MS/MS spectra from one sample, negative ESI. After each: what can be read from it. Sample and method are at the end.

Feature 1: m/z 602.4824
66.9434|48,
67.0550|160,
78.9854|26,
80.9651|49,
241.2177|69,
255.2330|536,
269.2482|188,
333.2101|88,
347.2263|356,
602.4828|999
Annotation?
Tentative composition C34H68NO5S-. Likely class: Fatty Acyls. Estimated probability 0.69. It comes off at 437 s. Collision energy 30.

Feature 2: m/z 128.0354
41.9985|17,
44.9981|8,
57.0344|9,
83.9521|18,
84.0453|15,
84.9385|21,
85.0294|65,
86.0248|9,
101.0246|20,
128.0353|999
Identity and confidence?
The ion is C5H6NO3-. Estimated probability 1.00. It comes off at 461 s. Collision energy 30.

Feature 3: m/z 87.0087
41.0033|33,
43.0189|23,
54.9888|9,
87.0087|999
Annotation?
The ion is C3H3O3-. Estimated probability 1.00. It comes off at 463 s. Collision energy 30.

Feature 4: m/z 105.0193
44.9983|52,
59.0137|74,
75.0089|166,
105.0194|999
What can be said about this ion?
The ion is C3H5O4-. Likely class: Organooxygen compounds. Estimated probability 1.00. It comes off at 460 s. Collision energy 30.

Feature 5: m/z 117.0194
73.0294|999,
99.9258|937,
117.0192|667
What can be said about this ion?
The ion is C4H5O4-. Estimated probability 1.00. It comes off at 458 s. Collision energy 30.

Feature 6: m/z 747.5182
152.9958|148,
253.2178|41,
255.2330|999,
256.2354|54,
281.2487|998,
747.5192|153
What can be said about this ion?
[M-H]- of PG 16:0_18:1, C40H77O10P (rule-based lipid annotation). It comes off at 440 s. Collision energy 30.

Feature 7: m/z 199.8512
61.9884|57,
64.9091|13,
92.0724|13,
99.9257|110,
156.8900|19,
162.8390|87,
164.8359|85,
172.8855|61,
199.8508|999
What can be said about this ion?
Not annotated. It comes off at 444 s. Collision energy 30.

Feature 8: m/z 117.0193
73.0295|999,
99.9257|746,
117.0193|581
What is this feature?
The ion is C4H5O4-. Estimated probability 1.00. It comes off at 463 s. Collision energy 30.

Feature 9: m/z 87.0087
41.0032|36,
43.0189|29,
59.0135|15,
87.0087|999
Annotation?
The ion is C3H3O3-. Estimated probability 1.00. It comes off at 459 s. Collision energy 30.

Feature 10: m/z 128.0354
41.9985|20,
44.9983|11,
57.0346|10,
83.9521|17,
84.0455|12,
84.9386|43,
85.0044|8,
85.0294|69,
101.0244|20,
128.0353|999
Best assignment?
The ion is C5H6NO3-. Estimated probability 0.98. It comes off at 457 s. Collision energy 30.

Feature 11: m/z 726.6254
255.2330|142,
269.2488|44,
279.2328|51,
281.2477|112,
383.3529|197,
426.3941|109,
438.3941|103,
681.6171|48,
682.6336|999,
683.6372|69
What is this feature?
The ion is C43H84NO7-. Estimated probability 0.94. It comes off at 438 s. Collision energy 30.

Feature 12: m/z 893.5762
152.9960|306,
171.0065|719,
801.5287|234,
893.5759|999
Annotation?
Not annotated. It comes off at 440 s. Collision energy 30.

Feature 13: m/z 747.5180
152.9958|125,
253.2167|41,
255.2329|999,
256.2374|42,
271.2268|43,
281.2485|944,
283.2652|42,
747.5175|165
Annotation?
Fragments are those of a phosphatidylglycerol (or its isomer BMP). Mass fits PG 16:0_18:1, C40H77O10P, as [M-H]-. It comes off at 436 s. Collision energy 30.

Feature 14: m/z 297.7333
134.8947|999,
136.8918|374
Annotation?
No annotation. It comes off at 451 s. Collision energy 30.

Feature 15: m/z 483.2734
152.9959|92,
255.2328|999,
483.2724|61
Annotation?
lysophosphatidylglycerol; LPG 16:0; C22H45O9P; [M-H]-. It comes off at 444 s. Collision energy 30.

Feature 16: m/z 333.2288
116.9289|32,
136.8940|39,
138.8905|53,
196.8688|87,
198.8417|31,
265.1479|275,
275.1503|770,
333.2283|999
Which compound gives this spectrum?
Not annotated. It comes off at 438 s. Collision energy 30.

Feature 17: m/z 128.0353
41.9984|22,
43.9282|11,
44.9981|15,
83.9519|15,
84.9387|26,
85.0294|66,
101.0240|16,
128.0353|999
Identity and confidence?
The ion is C5H6NO3-. Estimated probability 1.00. It comes off at 466 s. Collision energy 30.

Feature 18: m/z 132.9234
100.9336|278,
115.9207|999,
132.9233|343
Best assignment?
Unknown. It comes off at 450 s. Collision energy 30.

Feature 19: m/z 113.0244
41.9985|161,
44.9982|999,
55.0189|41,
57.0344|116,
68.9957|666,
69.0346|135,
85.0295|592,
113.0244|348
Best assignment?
The ion is C5H5O3-. Estimated probability 0.97. It comes off at 463 s. Collision energy 30.

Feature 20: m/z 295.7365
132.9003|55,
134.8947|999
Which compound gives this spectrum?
No confident match or formula. It comes off at 451 s. Collision energy 30.

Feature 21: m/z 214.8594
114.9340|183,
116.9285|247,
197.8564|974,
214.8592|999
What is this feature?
Unknown. It comes off at 445 s. Collision energy 30.

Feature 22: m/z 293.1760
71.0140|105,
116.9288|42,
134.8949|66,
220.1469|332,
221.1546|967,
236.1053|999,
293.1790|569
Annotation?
No confident match or formula. It comes off at 437 s. Collision energy 30.

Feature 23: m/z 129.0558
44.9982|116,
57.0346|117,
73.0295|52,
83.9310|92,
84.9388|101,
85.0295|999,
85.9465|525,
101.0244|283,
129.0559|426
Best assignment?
The ion is C6H9O3-. Estimated probability 1.00. It comes off at 462 s. Collision energy 30.

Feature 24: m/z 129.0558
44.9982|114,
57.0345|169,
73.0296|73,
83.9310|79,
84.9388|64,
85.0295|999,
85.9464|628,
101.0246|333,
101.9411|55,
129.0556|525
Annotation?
The ion is C6H9O3-. Estimated probability 1.00. It comes off at 466 s. Collision energy 30.

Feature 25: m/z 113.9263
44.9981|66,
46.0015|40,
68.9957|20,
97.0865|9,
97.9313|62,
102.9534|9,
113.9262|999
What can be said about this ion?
Unassigned. It comes off at 436 s. Collision energy 30.

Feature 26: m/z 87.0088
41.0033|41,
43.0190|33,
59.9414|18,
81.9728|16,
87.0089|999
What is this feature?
The ion is C3H3O3-. Estimated probability 1.00. It comes off at 446 s. Collision energy 30.

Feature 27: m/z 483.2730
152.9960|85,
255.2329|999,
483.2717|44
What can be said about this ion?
Lipid: LPG 16:0 (C22H45O9P, [M-H]-). It comes off at 435 s. Collision energy 30.

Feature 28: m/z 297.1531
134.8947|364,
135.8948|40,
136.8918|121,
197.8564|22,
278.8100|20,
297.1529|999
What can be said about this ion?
Unknown. It comes off at 446 s. Collision energy 30.

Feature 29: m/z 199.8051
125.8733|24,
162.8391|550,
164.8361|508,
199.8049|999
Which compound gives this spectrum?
Unassigned. It comes off at 458 s. Collision energy 30.

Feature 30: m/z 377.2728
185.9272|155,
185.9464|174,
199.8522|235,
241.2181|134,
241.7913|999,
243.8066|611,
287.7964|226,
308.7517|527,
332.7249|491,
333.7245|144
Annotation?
Not annotated. It comes off at 442 s. Collision energy 30.

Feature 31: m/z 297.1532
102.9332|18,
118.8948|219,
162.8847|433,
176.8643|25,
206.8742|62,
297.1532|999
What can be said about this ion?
Not annotated. It comes off at 441 s. Collision energy 30.

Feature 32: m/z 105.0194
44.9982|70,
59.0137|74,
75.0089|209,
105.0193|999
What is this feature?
The ion is C3H5O4-. Likely class: Organooxygen compounds. Estimated probability 1.00. It comes off at 464 s. Collision energy 30.

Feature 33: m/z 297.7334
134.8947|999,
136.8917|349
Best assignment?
No confident match or formula. It comes off at 446 s. Collision energy 30.

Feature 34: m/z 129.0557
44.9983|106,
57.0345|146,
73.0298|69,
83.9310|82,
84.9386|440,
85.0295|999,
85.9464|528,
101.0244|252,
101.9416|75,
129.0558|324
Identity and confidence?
The ion is C6H9O3-. Estimated probability 0.99. It comes off at 453 s. Collision energy 30.

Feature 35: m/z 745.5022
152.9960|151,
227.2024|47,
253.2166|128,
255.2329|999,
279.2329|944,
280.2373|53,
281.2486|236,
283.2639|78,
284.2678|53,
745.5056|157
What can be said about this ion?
Level 3: PG 16:0_18:2 | C40H75O10P | [M-H]-. Double-bond positions are not determined. It comes off at 436 s. Collision energy 30.

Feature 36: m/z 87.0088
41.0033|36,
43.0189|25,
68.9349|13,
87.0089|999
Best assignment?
The ion is C3H3O3-. Estimated probability 1.00. It comes off at 450 s. Collision energy 30.

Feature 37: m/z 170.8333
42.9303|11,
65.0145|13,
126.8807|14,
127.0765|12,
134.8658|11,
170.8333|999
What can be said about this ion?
Not annotated. It comes off at 446 s. Collision energy 30.

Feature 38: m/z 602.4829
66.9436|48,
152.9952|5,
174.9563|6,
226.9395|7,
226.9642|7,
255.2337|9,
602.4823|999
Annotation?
Not annotated. It comes off at 443 s. Collision energy 30.

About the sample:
Organism or sample type: Lacticaseibacillus casei
Instrument: Thermo Orbitrap Exploris 120
Preparation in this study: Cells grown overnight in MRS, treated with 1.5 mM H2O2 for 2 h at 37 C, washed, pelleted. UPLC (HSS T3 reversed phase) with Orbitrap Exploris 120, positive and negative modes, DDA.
Method: negative ion mode, reversed phase
Genotype: wild type
Material: bacterial cells
Medium: MRS
Dose: 1.5 mM
Treatment: hydrogen peroxide oxidative stress
Time: 2 hours
Title: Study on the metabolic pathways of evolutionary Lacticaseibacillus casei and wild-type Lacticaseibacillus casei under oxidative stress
